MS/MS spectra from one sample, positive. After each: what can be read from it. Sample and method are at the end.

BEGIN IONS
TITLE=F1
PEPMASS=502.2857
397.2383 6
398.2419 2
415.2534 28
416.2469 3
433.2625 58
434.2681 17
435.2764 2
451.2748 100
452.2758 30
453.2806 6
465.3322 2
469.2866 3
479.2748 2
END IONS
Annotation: Unknown. Retention time: 7.2 min.

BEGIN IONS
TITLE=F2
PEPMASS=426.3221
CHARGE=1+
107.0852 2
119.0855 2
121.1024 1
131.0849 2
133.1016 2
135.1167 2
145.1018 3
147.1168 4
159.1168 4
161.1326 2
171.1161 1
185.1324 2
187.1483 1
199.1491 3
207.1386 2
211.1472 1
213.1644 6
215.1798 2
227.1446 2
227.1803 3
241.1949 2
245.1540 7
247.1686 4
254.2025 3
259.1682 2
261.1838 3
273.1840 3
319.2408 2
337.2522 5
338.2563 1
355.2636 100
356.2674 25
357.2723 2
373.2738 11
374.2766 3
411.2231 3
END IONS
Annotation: [M+NH4]+ of C24H40O5: cholic acid, CC(CCC(=O)O)C1CCC2C3C(O)CC4CC(O)CCC4(C)C3CC(O)C12C, or an isomer much like it. Retention time: 5.5 min.
Peak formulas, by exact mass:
- 147.1168 = C11H15+
- 159.1168 = C12H15+
- 213.1644 = C16H21+
- 337.2522 = C24H33O+ loss of H11NO4
- 355.2636 = C24H35O2+ loss of H9NO3
- 373.2738 = C24H37O3+ loss of 2 H2O + NH3
Chance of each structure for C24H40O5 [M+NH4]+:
- cholic acid, CC(CCC(=O)O)C1CCC2C3C(O)CC4CC(O)CCC4(C)C3CC(O)C12C, p=0.45
- Muricholic acid, CC(CCC(=O)O)C1CCC2C3C(O)C(O)C4CC(O)CCC4(C)C3CCC12C, p=0.10
- CC(CCC(=O)O)C1C(O)CC2C3C(O)CC4CCCCC4(C)C3CC(O)C21C, p=0.07
- CC(CCC(=O)O)C1CC(O)C2C3CCC4CC(O)CCC4(C)C3C(O)CC12C, p=0.05
- 1,3,12-Trihydroxycholan-24-oic acid, CC(CCC(=O)O)C1CCC2C3CCC4CC(O)CC(O)C4(C)C3CC(O)C12C, p=0.04
- not listed, p=0.29

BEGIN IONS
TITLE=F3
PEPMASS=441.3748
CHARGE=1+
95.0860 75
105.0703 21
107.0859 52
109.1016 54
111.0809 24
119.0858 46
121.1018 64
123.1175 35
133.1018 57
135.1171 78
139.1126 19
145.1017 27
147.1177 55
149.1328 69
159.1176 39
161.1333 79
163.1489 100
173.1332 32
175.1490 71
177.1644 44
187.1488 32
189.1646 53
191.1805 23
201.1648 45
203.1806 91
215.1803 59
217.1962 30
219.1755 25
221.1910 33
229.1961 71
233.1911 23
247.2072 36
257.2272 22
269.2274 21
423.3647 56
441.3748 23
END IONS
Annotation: The ion is C30H49O2+. Likely class: Prenol lipids. Retention time: 7.5 min.
Peak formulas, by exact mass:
- 95.0860 = C7H11+
- 105.0703 = C8H9+
- 107.0859 = C8H11+
- 109.1016 = C8H13+
- 111.0809 = C7H11O+
- 119.0858 = C9H11+
- 121.1018 = C9H13+
- 123.1175 = C9H15+
- 133.1018 = C10H13+
- 135.1171 = C10H15+
- 139.1126 = C9H15O+
- 145.1017 = C11H13+
- 147.1177 = C11H15+
- 149.1328 = C11H17+
- 159.1176 = C12H15+
- 161.1333 = C12H17+
- 163.1489 = C12H19+
- 173.1332 = C13H17+
- 175.1490 = C13H19+
- 177.1644 = C13H21+
- 187.1488 = C14H19+
- 189.1646 = C14H21+
- 191.1805 = C14H23+
- 201.1648 = C15H21+
- 215.1803 = C16H23+
- 221.1910 = C15H25O+
- 229.1961 = C17H25+
- 257.2272 = C19H29+
- 269.2274 = C20H29+
- 441.3748 = C30H49O2+ precursor

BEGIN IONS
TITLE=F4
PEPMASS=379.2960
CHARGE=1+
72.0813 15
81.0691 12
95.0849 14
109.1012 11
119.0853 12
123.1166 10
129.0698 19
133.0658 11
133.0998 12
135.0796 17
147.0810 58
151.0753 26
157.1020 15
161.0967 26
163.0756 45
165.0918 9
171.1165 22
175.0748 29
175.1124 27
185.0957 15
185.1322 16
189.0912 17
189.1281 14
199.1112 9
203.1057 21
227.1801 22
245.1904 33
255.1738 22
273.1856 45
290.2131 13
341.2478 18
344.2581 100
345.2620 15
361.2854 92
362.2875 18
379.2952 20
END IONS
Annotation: Ion C22H39N2O3+, likely [M+H]+ of C22H38N2O3; structure open. Retention time: 5.1 min.
Peak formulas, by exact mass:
- 72.0813 = C4H10N+
- 81.0691 = C6H9+
- 95.0849 = C7H11+
- 109.1012 = C8H13+
- 119.0853 = C9H11+
- 123.1166 = C9H15+
- 129.0698 = C10H9+
- 133.0658 = C9H9O+
- 135.0796 = C9H11O+
- 147.0810 = C10H11O+
- 151.0753 = C9H11O2+
- 157.1020 = C12H13+
- 161.0967 = C11H13O+
- 163.0756 = C10H11O2+
- 165.0918 = C10H13O2+
- 171.1165 = C13H15+
- 175.0748 = C11H11O2+
- 175.1124 = C12H15O+
- 185.0957 = C13H13O+
- 185.1322 = C14H17+
- 189.0912 = C12H13O2+
- 189.1281 = C13H17O+
- 199.1112 = C14H15O+
- 203.1057 = C13H15O2+
- 245.1904 = C17H25O+
- 344.2581 = C22H34NO2+ loss of H2O + NH3
- 361.2854 = C22H37N2O2+ loss of H2O
- 379.2952 = C22H39N2O3+ precursor

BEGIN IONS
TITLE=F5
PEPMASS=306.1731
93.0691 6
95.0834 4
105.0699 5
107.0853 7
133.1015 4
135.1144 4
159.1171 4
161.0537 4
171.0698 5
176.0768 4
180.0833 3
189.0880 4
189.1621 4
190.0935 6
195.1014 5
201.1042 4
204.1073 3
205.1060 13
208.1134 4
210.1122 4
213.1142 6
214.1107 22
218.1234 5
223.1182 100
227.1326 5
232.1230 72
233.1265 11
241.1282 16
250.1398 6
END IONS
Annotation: Not annotated. Retention time: 5.4 min.

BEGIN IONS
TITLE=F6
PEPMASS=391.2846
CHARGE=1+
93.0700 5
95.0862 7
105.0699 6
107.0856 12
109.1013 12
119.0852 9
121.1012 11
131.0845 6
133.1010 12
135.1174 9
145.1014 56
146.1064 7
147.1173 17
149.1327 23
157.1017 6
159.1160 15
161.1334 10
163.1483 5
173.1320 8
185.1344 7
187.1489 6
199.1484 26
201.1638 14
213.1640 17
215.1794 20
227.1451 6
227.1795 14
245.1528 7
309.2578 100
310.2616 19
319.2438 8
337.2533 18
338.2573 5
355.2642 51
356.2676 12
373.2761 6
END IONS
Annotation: Putatively 12-Ketolithocholic acid (C24H38O4, [M+H]+): CC(CCC(=O)O)C1CCC2C3CCC4CC(O)CCC4(C)C3CC(=O)C12C. Compound class: Lipids and lipid-like molecules / Steroids and steroid derivatives. Retention time: 6.0 min.
Peak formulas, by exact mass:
- 93.0700 = C7H9+
- 95.0862 = C7H11+
- 105.0699 = C8H9+
- 107.0856 = C8H11+
- 109.1013 = C8H13+
- 119.0852 = C9H11+
- 121.1012 = C9H13+
- 133.1010 = C10H13+
- 135.1174 = C10H15+
- 145.1014 = C11H13+
- 147.1173 = C11H15+
- 149.1327 = C11H17+
- 157.1017 = C12H13+
- 159.1160 = C12H15+
- 161.1334 = C12H17+
- 163.1483 = C12H19+
- 173.1320 = C13H17+
- 187.1489 = C14H19+
- 199.1484 = C15H19+
- 201.1638 = C15H21+
- 213.1640 = C16H21+
- 215.1794 = C16H23+
- 227.1795 = C17H23+
- 245.1528 = C16H21O2+
- 309.2578 = C23H33+ loss of CH6O4
- 337.2533 = C24H33O+ loss of 3 H2O
- 355.2642 = C24H35O2+ loss of 2 H2O

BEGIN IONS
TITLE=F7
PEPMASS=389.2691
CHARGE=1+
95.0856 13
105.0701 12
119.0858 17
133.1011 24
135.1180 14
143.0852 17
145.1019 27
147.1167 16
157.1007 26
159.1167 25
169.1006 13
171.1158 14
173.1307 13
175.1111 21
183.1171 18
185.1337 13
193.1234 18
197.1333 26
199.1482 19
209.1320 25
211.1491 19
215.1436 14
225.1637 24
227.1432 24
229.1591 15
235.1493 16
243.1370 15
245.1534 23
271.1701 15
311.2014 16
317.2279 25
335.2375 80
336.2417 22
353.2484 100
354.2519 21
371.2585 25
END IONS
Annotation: [M+H-H2O]+ of C24H38O5: 7-Ketodeoxycholic acid, CC(CCC(=O)O)C1CCC2C3C(=O)CC4CC(O)CCC4(C)C3CC(O)C12C, or an isomer much like it. Likely class: Steroids and steroid derivatives. Retention time: 5.2 min.
Peak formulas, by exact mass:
- 95.0856 = C7H11+
- 105.0701 = C8H9+
- 119.0858 = C9H11+
- 133.1011 = C10H13+
- 143.0852 = C11H11+
- 145.1019 = C11H13+
- 147.1167 = C11H15+
- 157.1007 = C12H13+
- 159.1167 = C12H15+
- 169.1006 = C13H13+
- 175.1111 = C12H15O+
- 183.1171 = C14H15+
- 197.1333 = C15H17+
- 199.1482 = C15H19+
- 209.1320 = C16H17+
- 211.1491 = C16H19+
- 215.1436 = C15H19O+
- 225.1637 = C17H21+
- 227.1432 = C16H19O+
- 229.1591 = C16H21O+
- 245.1534 = C16H21O2+
- 271.1701 = C18H23O2+
- 311.2014 = C21H27O2+ loss of C3H10O2
- 335.2375 = C24H31O+ loss of 3 H2O
- 353.2484 = C24H33O2+ loss of 2 H2O
- 371.2585 = C24H35O3+ loss of H2O
Chance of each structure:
- 7-Ketodeoxycholic acid, CC(CCC(=O)O)C1CCC2C3C(=O)CC4CC(O)CCC4(C)C3CC(O)C12C as [M+H-H2O]+, p=0.37
- 9(11),(5beta)-Cholenic acid-3alpha-ol-12-one, CC(CCC(=O)O)C1CCC2C3CCC4CC(O)CCC4(C)C3=CC(=O)C12C as [M+H]+, p=0.04
- not listed, p=0.59

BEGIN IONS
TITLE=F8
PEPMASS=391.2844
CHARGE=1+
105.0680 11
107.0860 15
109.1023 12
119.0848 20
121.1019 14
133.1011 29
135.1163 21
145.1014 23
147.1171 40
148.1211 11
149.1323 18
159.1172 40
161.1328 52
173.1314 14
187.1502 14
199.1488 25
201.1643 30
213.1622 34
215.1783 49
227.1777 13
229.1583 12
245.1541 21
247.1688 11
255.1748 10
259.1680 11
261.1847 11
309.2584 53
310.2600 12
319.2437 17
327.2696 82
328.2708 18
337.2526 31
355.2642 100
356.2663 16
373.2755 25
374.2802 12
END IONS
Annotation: Neutral formula C24H38O4 ([M+H]+); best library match 12-Ketolithocholic acid, SMILES CC(CCC(=O)O)C1CCC2C3CCC4CC(O)CCC4(C)C3CC(=O)C12C. Retention time: 5.7 min.
Peak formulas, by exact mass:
- 107.0860 = C8H11+
- 119.0848 = C9H11+
- 121.1019 = C9H13+
- 133.1011 = C10H13+
- 135.1163 = C10H15+
- 145.1014 = C11H13+
- 147.1171 = C11H15+
- 149.1323 = C11H17+
- 159.1172 = C12H15+
- 161.1328 = C12H17+
- 199.1488 = C15H19+
- 201.1643 = C15H21+
- 229.1583 = C16H21O+
- 245.1541 = C16H21O2+
- 247.1688 = C16H23O2+
- 261.1847 = C17H25O2+
- 309.2584 = C23H33+ loss of CH6O4
- 327.2696 = C23H35O+ loss of CH2O2 + H2O
- 337.2526 = C24H33O+ loss of 3 H2O
- 355.2642 = C24H35O2+ loss of 2 H2O

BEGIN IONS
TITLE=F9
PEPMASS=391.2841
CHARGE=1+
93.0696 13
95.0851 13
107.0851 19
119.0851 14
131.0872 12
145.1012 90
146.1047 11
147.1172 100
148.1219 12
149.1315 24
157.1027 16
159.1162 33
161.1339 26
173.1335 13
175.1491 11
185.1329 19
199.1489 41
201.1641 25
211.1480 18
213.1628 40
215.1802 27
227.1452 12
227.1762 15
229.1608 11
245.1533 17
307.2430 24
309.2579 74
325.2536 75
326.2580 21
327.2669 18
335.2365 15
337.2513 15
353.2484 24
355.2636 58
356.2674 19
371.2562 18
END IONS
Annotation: [M+H]+ of C24H38O4. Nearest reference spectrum 12-Ketolithocholic acid, CC(CCC(=O)O)C1CCC2C3CCC4CC(O)CCC4(C)C3CC(=O)C12C; the fit is partial, so an isomer is as likely. Class: Steroids and steroid derivatives. Retention time: 6.0 min.
Peak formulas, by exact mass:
- 93.0696 = C7H9+
- 95.0851 = C7H11+
- 107.0851 = C8H11+
- 119.0851 = C9H11+
- 145.1012 = C11H13+
- 147.1172 = C11H15+
- 159.1162 = C12H15+
- 173.1335 = C13H17+
- 175.1491 = C13H19+
- 185.1329 = C14H17+
- 199.1489 = C15H19+
- 201.1641 = C15H21+
- 215.1802 = C16H23+
- 245.1533 = C16H21O2+
- 309.2579 = C23H33+ loss of CH6O4
- 355.2636 = C24H35O2+ loss of 2 H2O

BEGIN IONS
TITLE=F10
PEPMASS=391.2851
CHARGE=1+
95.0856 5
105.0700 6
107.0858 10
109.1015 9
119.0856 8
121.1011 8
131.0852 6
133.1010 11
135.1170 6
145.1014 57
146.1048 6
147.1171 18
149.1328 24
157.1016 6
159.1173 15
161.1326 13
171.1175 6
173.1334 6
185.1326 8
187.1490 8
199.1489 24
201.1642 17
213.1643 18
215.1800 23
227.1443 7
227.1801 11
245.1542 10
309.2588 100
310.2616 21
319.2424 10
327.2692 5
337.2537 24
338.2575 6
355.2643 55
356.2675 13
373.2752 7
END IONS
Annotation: 12-Ketolithocholic acid, C24H38O4, [M+H]+, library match (level 2). SMILES C1CC2CC(O)CCC2(C)C2CC(=O)C3(C)C(C(C)CCC(=O)O)CCC3C12. Retention time: 5.9 min.
Peak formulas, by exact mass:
- 95.0856 = C7H11+
- 105.0700 = C8H9+
- 107.0858 = C8H11+
- 109.1015 = C8H13+
- 119.0856 = C9H11+
- 121.1011 = C9H13+
- 131.0852 = C10H11+
- 133.1010 = C10H13+
- 135.1170 = C10H15+
- 145.1014 = C11H13+
- 147.1171 = C11H15+
- 149.1328 = C11H17+
- 157.1016 = C12H13+
- 159.1173 = C12H15+
- 161.1326 = C12H17+
- 171.1175 = C13H15+
- 173.1334 = C13H17+
- 185.1326 = C14H17+
- 187.1490 = C14H19+
- 199.1489 = C15H19+
- 201.1642 = C15H21+
- 213.1643 = C16H21+
- 215.1800 = C16H23+
- 227.1801 = C17H23+
- 245.1542 = C16H21O2+
- 309.2588 = C23H33+ loss of CH6O4
- 319.2424 = C24H31+ loss of H8O4
- 327.2692 = C23H35O+ loss of CH2O2 + H2O
- 337.2537 = C24H33O+ loss of 3 H2O
- 355.2643 = C24H35O2+ loss of 2 H2O
- 373.2752 = C24H37O3+ loss of H2O

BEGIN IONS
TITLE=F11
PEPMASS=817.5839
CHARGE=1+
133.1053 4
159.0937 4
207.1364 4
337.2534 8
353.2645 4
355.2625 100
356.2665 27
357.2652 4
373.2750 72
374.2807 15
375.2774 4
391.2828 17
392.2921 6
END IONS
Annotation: The ion is C48H81O10+. Retention time: 5.3 min.
Peak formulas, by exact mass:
- 337.2534 = C24H33O+
- 355.2625 = C24H35O2+
- 373.2750 = C24H37O3+
- 391.2828 = C24H39O4+
Chance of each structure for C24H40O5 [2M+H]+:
- cholic acid, CC(CCC(=O)O)C1CCC2C3C(O)CC4CC(O)CCC4(C)C3CC(O)C12C, p=0.30
- not listed, p=0.70

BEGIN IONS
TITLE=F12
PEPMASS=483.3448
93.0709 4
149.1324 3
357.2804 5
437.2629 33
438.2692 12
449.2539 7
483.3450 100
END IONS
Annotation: Unknown. Retention time: 6.2 min.

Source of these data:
Organism or sample type: Mus musculus
Acquired on: maXis
Preparation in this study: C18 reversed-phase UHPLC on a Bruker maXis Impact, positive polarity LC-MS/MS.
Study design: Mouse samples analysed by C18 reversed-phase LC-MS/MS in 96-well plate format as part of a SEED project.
Sample: method: C18 reversed-phase UHPLC, positive mode, maXis Impact
Study: SEED - select analysis files
